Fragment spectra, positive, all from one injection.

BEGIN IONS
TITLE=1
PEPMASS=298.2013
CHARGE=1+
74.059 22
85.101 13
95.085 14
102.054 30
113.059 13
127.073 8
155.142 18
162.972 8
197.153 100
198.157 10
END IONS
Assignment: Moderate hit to 3-oxo-C12 homoserine lactone, CCCCCCCCCC(=O)CC(=O)NC1CCOC1=O; C16H27NO4 as [M+H]+. The formula is firmer than the structure. RT = 5.9 min.
Annotated peaks: 197.153: C12H21O2+; 155.142: C10H19O+; 102.054: C4H8NO2+; 95.085: C7H11+; 85.101: C6H13+

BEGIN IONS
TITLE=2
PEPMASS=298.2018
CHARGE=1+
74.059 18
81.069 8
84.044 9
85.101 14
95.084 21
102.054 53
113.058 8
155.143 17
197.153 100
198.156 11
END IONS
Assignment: Level 3: C16H27NO4 | [M+H]+ | 3-oxo-C12 homoserine lactone or isomer | CCCCCCCCCC(=O)CC(=O)NC1CCOC1=O. RT = 6.0 min.
Annotated peaks: 197.153: C12H21O2+; 155.143: C10H19O+; 102.054: C4H8NO2+; 95.084: C7H11+; 85.101: C6H13+; 84.044: C4H6NO+; 81.069: C6H9+

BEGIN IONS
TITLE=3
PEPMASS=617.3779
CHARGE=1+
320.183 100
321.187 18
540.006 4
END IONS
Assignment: The ion is C32H54N2NaO8+. This ion alone may not settle the call. RT = 6.0 min

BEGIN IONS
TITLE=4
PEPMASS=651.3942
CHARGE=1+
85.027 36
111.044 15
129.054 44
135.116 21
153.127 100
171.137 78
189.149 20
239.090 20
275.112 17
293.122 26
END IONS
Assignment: Ion C32H59O13+, likely [M+H]+ of C32H58O13; structure open. RT = 6.8 min.
Annotated peaks: 293.122: C12H21O8+; 275.112: C12H19O7+; 239.090: C12H15O5+; 189.149: C10H21O3+; 171.137: C10H19O2+; 153.127: C10H17O+; 135.116: C10H15+; 129.054: C6H9O3+; 111.044: C6H7O2+; 85.027: C4H5O2+
Possible structures for C32H58O13 [M+H]+ (probability): Rha-Rha-C10-C10, CCCCCCCC(CC(=O)O)OC(=O)CC(CCCCCCC)OC1OC(C)C(O)C(O)C1OC1OC(C)C(O)C(O)C1O, p=0.49; CCCCCCCC(CC(=O)O)OC(=O)CC(CCCCCCC)OC1OC(C)C(O)C(OC2OC(C)C(O)C(O)C2O)C1O, p=0.10; none of these, p=0.41

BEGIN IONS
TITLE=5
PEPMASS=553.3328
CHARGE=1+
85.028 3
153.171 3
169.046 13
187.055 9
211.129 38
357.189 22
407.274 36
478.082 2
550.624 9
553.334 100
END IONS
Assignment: Ion C28H50NaO9+, likely [M+Na]+ of C28H50O9; structure open. Class: Fatty Acyls. RT = 7.8 min.
Annotated peaks: 553.334: C28H50NaO9+ precursor; 407.274: C22H40NaO5+; 211.129: C10H20NaO3+; 169.046: C6H10NaO4+; 85.028: C4H5O2+
Possible structures for C28H50O9 [M+Na]+ (probability): CCCCCCC=CCC(CC(=O)OC(CCCCCCC)CC(=O)O)OC1OC(C)C(O)C(O)C1O, p=0.12; CCCCCCCC=CC(CC(=O)O)OC(=O)CC(CCCCCCC)OC1OC(C)C(O)C(O)C1O (in silico), p=0.11; none of these, p=0.77

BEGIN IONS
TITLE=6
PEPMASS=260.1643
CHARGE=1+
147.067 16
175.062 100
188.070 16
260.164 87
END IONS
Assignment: 2-heptyl-3-hydroxy-4(1H)-Quinolone, C16H21NO2, [M+H]+, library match (level 2). SMILES CCCCCCCc1[nH]c2ccccc2c(=O)c1O No standard was run, so an isomer is possible. RT = 8.3 min.
Annotated peaks: 260.164: C16H22NO2+ precursor; 188.070: C11H10NO2+ (piece *CCc1[nH]c2ccccc2c(=O)c1O)

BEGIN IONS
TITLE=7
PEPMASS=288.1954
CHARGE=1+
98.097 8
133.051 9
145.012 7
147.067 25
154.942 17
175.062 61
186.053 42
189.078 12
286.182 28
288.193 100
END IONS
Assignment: The ion is C18H26NO2+. Class: Quinolines and derivatives. RT = 8.3 min.
Annotated peaks: 288.193: C18H26NO2+ precursor; 98.097: C6H12N+

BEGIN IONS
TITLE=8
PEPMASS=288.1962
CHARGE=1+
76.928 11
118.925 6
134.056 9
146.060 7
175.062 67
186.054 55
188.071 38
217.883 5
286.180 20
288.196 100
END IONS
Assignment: The ion is C18H26NO2+. RT = 8.6 min.
Annotated peaks: 288.196: C18H26NO2+ precursor; 188.071: C11H10NO2+; 146.060: C9H8NO+

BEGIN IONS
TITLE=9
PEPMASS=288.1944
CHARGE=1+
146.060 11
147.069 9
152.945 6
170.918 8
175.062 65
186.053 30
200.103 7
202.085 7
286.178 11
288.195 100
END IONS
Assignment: The ion is C18H26NO2+. RT = 8.6 min.
Annotated peaks: 288.195: C18H26NO2+ precursor; 202.085: C12H12NO2+ (C6H14 lost); 146.060: C9H8NO+

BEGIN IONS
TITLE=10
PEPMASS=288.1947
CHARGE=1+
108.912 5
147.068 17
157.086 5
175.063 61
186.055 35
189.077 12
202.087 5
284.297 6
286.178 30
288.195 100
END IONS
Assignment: The ion is C18H26NO2+. RT = 9.2 min.
Annotated peaks: 288.195: C18H26NO2+ precursor; 202.087: C12H12NO2+ (C6H14 lost)

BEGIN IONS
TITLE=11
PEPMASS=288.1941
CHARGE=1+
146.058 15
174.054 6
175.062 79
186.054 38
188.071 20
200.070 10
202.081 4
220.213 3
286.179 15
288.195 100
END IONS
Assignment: The ion is C18H26NO2+. RT = 9.6 min.
Annotated peaks: 288.195: C18H26NO2+ precursor; 188.071: C11H10NO2+; 174.054: C10H8NO2+

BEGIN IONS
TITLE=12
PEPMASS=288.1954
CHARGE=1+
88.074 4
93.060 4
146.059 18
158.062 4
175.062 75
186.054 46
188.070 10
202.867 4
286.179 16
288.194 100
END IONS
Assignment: The ion is C18H26NO2+. RT = 9.8 min.
Annotated peaks: 288.194: C18H26NO2+ precursor; 188.070: C11H10NO2+; 146.059: C9H8NO+

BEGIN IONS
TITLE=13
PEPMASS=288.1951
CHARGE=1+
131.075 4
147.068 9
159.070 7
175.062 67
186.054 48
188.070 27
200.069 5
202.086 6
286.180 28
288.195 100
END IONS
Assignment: The ion is C18H26NO2+. RT = 9.9 min.
Annotated peaks: 288.195: C18H26NO2+ precursor; 202.086: C12H12NO2+ (C6H14 lost); 188.070: C11H10NO2+

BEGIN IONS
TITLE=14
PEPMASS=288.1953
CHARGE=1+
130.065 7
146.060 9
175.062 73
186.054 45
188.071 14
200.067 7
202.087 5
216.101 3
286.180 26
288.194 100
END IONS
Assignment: The ion is C18H26NO2+. RT = 10.1 min.
Annotated peaks: 288.194: C18H26NO2+ precursor; 216.101: C13H14NO2+ (C5H12 lost); 202.087: C12H12NO2+ (C6H14 lost); 188.071: C11H10NO2+; 146.060: C9H8NO+; 130.065: C9H8N+

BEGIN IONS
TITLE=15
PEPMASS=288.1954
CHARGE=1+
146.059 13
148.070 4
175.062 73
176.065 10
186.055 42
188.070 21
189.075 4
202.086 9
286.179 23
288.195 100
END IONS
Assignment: The ion is C18H26NO2+. RT = 10.2 min.
Annotated peaks: 288.195: C18H26NO2+ precursor; 202.086: C12H12NO2+ (C6H14 lost); 188.070: C11H10NO2+; 146.059: C9H8NO+

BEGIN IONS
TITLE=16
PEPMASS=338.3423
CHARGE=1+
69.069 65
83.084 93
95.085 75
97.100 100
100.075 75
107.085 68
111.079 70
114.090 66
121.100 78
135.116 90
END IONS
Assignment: The ion is C22H44NO+. Class: Fatty Acyls. RT = 10.2 min.
Annotated peaks: 135.116: C10H15+; 121.100: C9H13+; 114.090: C6H12NO+; 111.079: C7H11O+; 107.085: C8H11+; 100.075: C5H10NO+; 97.100: C7H13+; 95.085: C7H11+; 83.084: C6H11+; 69.069: C5H9+

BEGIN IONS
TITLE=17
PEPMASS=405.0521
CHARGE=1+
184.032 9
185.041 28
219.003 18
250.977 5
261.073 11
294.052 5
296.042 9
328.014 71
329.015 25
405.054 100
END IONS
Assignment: Ion C24H18ClS2+, likely [M]+ of C24H18ClS2; structure open. RT = 10.3 min.
Annotated peaks: 405.054: C24H18ClS2+ precursor; 261.073: C18H13S+; 219.003: C12H8ClS+; 185.041: C12H9S+
Possible structures for C24H18ClS2 [M]+ (probability): Clc1ccc(Sc2ccc([S+](c3ccccc3)c3ccccc3)cc2)cc1 (in silico), p=0.15; (4-chlorophenyl)-phenyl-(4-phenylsulfanylphenyl)sulfanium, Clc1ccc([S+](c2ccccc2)c2ccc(Sc3ccccc3)cc2)cc1, p=0.06; none of these, p=0.79

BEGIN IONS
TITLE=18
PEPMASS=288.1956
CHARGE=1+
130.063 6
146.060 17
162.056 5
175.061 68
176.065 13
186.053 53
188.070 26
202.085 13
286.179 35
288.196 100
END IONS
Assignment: The ion is C18H26NO2+. Class: Quinolines and derivatives. RT = 10.4 min.
Annotated peaks: 288.196: C18H26NO2+ precursor; 202.085: C12H12NO2+ (C6H14 lost); 188.070: C11H10NO2+; 146.060: C9H8NO+

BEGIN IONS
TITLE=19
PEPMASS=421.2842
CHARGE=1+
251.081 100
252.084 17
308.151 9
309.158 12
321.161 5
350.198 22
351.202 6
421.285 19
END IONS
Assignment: Ion C27H37N2O2+, likely [M+H]+ of C27H36N2O2; structure open. Class: Anthracenes. RT = 10.6 min.
Annotated peaks: 421.285: C27H37N2O2+ precursor; 321.161: C20H21N2O2+; 309.158: C19H21N2O2+; 251.081: C15H11N2O2+
Possible structures for C27H36N2O2 [M+H]+ (probability): 1-(2-ethylhexylamino)-4-(pentylamino)anthracene-9,10-dione, CCCCCNc1ccc(NCC(CC)CCCC)c2c1C(=O)c1ccccc1C2=O, p=0.10; CCCCCCCCNc1ccc(NCCCCC)c2c1C(=O)c1ccccc1C2=O (in silico), p=0.09; CCCCC(CC)CNc1ccc(NCCC(C)C)c2c1C(=O)c1ccccc1C2=O, p=0.09; none of these, p=0.72

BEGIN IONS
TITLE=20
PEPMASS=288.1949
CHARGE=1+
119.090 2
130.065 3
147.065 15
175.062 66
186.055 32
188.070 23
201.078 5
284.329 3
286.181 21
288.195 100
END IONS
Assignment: The ion is C18H26NO2+. RT = 10.7 min.
Annotated peaks: 288.195: C18H26NO2+ precursor; 188.070: C11H10NO2+; 130.065: C9H8N+

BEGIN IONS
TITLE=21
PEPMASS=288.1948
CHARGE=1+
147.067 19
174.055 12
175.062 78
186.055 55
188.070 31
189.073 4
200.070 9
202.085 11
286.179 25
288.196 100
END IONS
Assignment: The ion is C18H26NO2+. Class: Quinolines and derivatives. RT = 10.7 min.
Annotated peaks: 288.196: C18H26NO2+ precursor; 202.085: C12H12NO2+ (C6H14 lost); 188.070: C11H10NO2+; 174.055: C10H8NO2+

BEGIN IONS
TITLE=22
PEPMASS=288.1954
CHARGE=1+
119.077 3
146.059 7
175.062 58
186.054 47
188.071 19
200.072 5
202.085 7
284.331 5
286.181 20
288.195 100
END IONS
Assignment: The ion is C18H26NO2+. Class: Quinolines and derivatives. RT = 11.0 min.
Annotated peaks: 288.195: C18H26NO2+ precursor; 202.085: C12H12NO2+ (C6H14 lost); 188.071: C11H10NO2+; 146.059: C9H8NO+

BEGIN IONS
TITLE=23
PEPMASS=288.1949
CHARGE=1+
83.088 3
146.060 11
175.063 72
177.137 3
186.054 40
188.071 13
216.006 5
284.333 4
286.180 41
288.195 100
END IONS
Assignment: The ion is C18H26NO2+. RT = 11.0 min.
Annotated peaks: 288.195: C18H26NO2+ precursor; 188.071: C11H10NO2+; 146.060: C9H8NO+

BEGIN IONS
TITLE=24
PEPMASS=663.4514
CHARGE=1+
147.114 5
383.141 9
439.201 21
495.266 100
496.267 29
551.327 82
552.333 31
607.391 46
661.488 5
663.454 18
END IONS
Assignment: C42H63O4P, [M+H]+: Tris(2,4-di-tert-butylphenyl)phosphate or an isomer (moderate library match). CC(C)(C)c1ccc(OP(=O)(Oc2ccc(C(C)(C)C)cc2C(C)(C)C)Oc2ccc(C(C)(C)C)cc2C(C)(C)C)c(C(C)(C)C)c1. RT = 11.1 min.
Annotated peaks: 663.454: C42H64O4P+ precursor; 607.391: C38H56O4P+ (C4H8 lost); 551.327: C34H48O4P+; 495.266: C30H40O4P+; 439.201: C26H32O4P+; 383.141: C22H24O4P+

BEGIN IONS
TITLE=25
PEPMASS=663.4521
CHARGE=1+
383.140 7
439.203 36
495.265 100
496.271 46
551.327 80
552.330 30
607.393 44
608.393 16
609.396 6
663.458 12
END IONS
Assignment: Putatively Tris(2,4-di-tert-butylphenyl)phosphate (C42H63O4P, [M+H]+): CC(C)(C)c1ccc(OP(=O)(Oc2ccc(C(C)(C)C)cc2C(C)(C)C)Oc2ccc(C(C)(C)C)cc2C(C)(C)C)c(C(C)(C)C)c1. RT = 11.1 min.
Annotated peaks: 663.458: C42H64O4P+ precursor; 607.393: C38H56O4P+ (C4H8 lost); 551.327: C34H48O4P+; 495.265: C30H40O4P+; 439.203: C26H32O4P+; 383.140: C22H24O4P+

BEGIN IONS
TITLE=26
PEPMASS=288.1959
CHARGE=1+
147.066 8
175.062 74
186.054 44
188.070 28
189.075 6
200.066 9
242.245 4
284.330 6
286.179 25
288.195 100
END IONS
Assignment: The ion is C18H26NO2+. RT = 11.3 min.
Annotated peaks: 288.195: C18H26NO2+ precursor; 188.070: C11H10NO2+

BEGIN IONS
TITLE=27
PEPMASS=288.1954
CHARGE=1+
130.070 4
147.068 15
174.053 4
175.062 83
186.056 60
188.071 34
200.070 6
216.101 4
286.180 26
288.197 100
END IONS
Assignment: The ion is C18H26NO2+. RT = 11.3 min.
Annotated peaks: 288.197: C18H26NO2+ precursor; 216.101: C13H14NO2+ (C5H12 lost); 188.071: C11H10NO2+; 174.053: C10H8NO2+

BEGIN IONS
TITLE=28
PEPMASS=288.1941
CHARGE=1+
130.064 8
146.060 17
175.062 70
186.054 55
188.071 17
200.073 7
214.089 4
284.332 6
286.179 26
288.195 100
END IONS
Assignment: The ion is C18H26NO2+. Class: Quinolines and derivatives. RT = 11.6 min.
Annotated peaks: 288.195: C18H26NO2+ precursor; 188.071: C11H10NO2+; 146.060: C9H8NO+; 130.064: C9H8N+

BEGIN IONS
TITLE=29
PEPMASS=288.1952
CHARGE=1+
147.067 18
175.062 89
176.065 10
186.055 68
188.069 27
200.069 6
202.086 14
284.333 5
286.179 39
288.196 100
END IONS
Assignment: The ion is C18H26NO2+. RT = 11.6 min.
Annotated peaks: 288.196: C18H26NO2+ precursor; 202.086: C12H12NO2+ (C6H14 lost); 188.069: C11H10NO2+

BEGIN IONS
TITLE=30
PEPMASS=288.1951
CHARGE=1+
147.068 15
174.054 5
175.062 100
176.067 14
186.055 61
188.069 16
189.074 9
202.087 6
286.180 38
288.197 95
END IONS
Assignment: The ion is C18H26NO2+. RT = 11.6 min.
Annotated peaks: 288.197: C18H26NO2+ precursor; 202.087: C12H12NO2+ (C6H14 lost); 188.069: C11H10NO2+; 174.054: C10H8NO2+

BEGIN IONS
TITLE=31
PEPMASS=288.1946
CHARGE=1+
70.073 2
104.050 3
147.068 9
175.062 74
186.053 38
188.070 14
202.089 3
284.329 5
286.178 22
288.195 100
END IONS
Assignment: The ion is C18H26NO2+. Class: Quinolines and derivatives. RT = 11.9 min.
Annotated peaks: 288.195: C18H26NO2+ precursor; 188.070: C11H10NO2+

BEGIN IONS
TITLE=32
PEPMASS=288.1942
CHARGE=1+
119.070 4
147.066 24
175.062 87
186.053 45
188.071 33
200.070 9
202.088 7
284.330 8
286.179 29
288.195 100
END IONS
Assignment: The ion is C18H26NO2+. RT = 12.0 min.
Annotated peaks: 288.195: C18H26NO2+ precursor; 188.071: C11H10NO2+

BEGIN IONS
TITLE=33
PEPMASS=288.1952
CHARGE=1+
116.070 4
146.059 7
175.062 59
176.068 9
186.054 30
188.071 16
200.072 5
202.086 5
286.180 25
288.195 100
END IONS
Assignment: The ion is C18H26NO2+. Class: Quinolines and derivatives. RT = 12.2 min.
Annotated peaks: 288.195: C18H26NO2+ precursor; 202.086: C12H12NO2+ (C6H14 lost); 188.071: C11H10NO2+; 146.059: C9H8NO+; 116.070: C5H10NO2+

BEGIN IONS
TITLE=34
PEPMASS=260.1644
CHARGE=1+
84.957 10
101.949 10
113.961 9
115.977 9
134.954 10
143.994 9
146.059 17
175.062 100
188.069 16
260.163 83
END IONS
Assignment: Ion C16H22NO2+, likely [M+H]+ of C16H21NO2; structure open. RT = 13.3 min.
Annotated peaks: 260.163: C16H22NO2+ precursor; 188.069: C11H10NO2+ (C5H12 lost); 146.059: C9H8NO+
Possible structures for C16H21NO2 [M+H]+ (probability): 2-heptyl-3-hydroxy-4(1H)-Quinolone, CCCCCCCc1nc2ccccc2c(O)c1O, p=0.10; none of these, p=0.90

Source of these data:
Acquired on: impact
Study design: Pseudomonas aeruginosa PAO1 was grown statically for 72 h in synthetic cystic fibrosis sputum medium (SCFM1) with or without 0.5% porcine gastric mucin. The study asks how mucin changes secondary metabolite production, including siderophores. Uninoculated medium controls and standard mixes were also run.
Run type: standard
Material: Pseudomonas aeruginosa secondary metabolite standards (PA mix)
Project: Porcine Gastric Mucin Impacts Pseudomonas aeruginosa Chemotype
